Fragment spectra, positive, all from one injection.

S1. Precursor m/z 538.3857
1) 86.0967 | 4 "C5H12N+"
2) 104.1067 | 23 "C5H14NO+"
3) 125.0001 | 7 "C2H6O4P+"
4) 184.0735 | 100 "C5H15NO4P+"
5) 185.0751 | 10
6) 258.1078 | 4 "C8H21NO6P+"
7) 538.3843 | 11 "C27H57NO7P+ (precursor)"
Which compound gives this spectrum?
Level 3: LPC 19:0 | C27H56NO7P | [M+H]+. Retention 4.6 min.

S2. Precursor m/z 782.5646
1) 95.0838 | 5
2) 146.9812 | 48 "C2H5NaO4P+"
3) 164.9931 | 6
4) 184.0731 | 100
5) 577.5165 | 11
6) 599.4937 | 16
7) 600.5095 | 10
8) 721.4835 | 4
9) 723.4953 | 19 "C39H73NaO8P+"
10) 724.4910 | 7 "C38H72NNaO8P+"
11) 725.4868 | 6
12) 782.5626 | 28 "C42H82NNaO8P+ (precursor)"
Best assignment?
The ion is C42H82NNaO8P+. Retention 5.0 min.

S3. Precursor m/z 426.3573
1) 81.0697 | 5 "C6H9+"
2) 85.0281 | 85 "C4H5O2+"
3) 93.0709 | 4
4) 95.0839 | 6
5) 107.0855 | 4 "C8H11+"
6) 109.1019 | 7 "C8H13+"
7) 121.1008 | 9 "C9H13+"
8) 125.0949 | 5 "C8H13O+"
9) 135.1172 | 9 "C10H15+"
10) 144.1022 | 33 "C7H14NO2+"
11) 145.1057 | 5
12) 149.1327 | 6 "C11H17+"
13) 163.1485 | 4 "C12H19+"
14) 165.0921 | 5
15) 247.2403 | 6 "C18H31+"
16) 265.2510 | 9 "C18H33O+"
17) 269.1717 | 4
18) 283.1900 | 4 "C16H27O4+"
19) 297.2075 | 4
20) 311.2202 | 4 "C18H31O4+"
21) 367.2822 | 13 "C22H39O4+"
22) 426.3565 | 100 "C25H48NO4+ (precursor)"
What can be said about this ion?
CAR 18:1, C25H47NO4, [M+H]+; acylcarnitine by its class-specific fragments. Double-bond position and branching are not determined. Retention 4.8 min.

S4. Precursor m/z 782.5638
1) 86.0978 | 5
2) 146.9815 | 47 "C2H5NaO4P+"
3) 164.9906 | 5
4) 184.0738 | 100
5) 185.0750 | 4
6) 577.5157 | 10
7) 578.5205 | 6
8) 599.5003 | 14
9) 600.5062 | 9
10) 723.4914 | 15 "C39H73NaO8P+"
11) 724.4969 | 9
12) 780.5443 | 5
13) 782.5652 | 17 "C42H82NNaO8P+ (precursor)"
Best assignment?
The ion is C42H82NNaO8P+. Retention 6.6 min.

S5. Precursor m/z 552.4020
1) 98.9842 | 4 "H4O4P+"
2) 104.1069 | 20 "C5H14NO+"
3) 105.1106 | 7
4) 111.1109 | 4
5) 124.9989 | 7 "C2H6O4P+"
6) 149.0763 | 4
7) 165.0638 | 5
8) 184.0735 | 100 "C5H15NO4P+"
9) 185.0762 | 9
10) 186.0763 | 4
11) 258.1067 | 8
12) 369.3311 | 7
13) 534.3864 | 6
14) 552.3991 | 16 "C28H59NO7P+ (precursor)"
Best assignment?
Lipid: LPC 20:0 (C28H58NO7P, [M+H]+). Retention 5.1 min.

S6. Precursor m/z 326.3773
1) 184.2052 | 3 "C12H26N+"
2) 186.2217 | 43 "C12H28N+"
3) 187.2251 | 4
4) 326.3776 | 100 "C22H48N+ (precursor)"
Best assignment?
[M]+ of C22H48N: Didecyl-dimethylammonium, CCCCCCCCCC[N+](C)(C)CCCCCCCCCC, or an isomer much like it. Class: Organonitrogen compounds. Retention 5.4 min.
Candidates for C22H48N [M]+, with the chance of each: Didecyl-dimethylammonium, CCCCCCCCCC[N+](C)(C)CCCCCCCCCC (48%) | other (52%)

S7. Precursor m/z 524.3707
1) 104.1057 | 28 "C5H14NO+"
2) 105.1049 | 4
3) 124.0202 | 5
4) 124.9974 | 12
5) 149.1251 | 5
6) 183.0572 | 5
7) 184.0730 | 100 "C5H15NO4P+"
8) 216.0940 | 5
9) 258.1122 | 6
10) 341.3018 | 9
11) 342.3118 | 5
12) 447.2436 | 6
13) 506.3590 | 6 "C26H53NO6P+"
14) 524.3730 | 5 "C26H55NO7P+ (precursor)"
Best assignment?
LPC 18:0, C26H54NO7P, [M+H]+; lysophosphatidylcholine by its class-specific fragments. Retention 4.8 min.

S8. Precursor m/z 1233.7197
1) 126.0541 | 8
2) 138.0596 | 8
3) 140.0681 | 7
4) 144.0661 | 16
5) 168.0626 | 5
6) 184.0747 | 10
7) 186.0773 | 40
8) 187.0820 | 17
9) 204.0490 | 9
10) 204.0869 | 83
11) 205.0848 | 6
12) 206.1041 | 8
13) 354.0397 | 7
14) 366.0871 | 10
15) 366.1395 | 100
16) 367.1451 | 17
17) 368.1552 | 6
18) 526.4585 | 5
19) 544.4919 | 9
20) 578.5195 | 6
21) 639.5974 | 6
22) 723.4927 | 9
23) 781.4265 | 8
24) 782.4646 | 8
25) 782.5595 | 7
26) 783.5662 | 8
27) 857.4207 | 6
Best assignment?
Not annotated. Retention 5.4 min.

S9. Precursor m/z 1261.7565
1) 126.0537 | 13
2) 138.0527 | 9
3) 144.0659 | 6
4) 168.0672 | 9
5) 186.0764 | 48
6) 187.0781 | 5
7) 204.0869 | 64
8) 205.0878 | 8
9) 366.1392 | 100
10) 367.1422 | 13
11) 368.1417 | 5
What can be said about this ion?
Unassigned. Retention 6.1 min.

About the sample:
Organism or sample type: Mus musculus
Mass spectrometer: impact
Genotype: ApoE knockout
Material: feces
Data set: ApoE-Knockout Mice Hypoxia Antibiotics
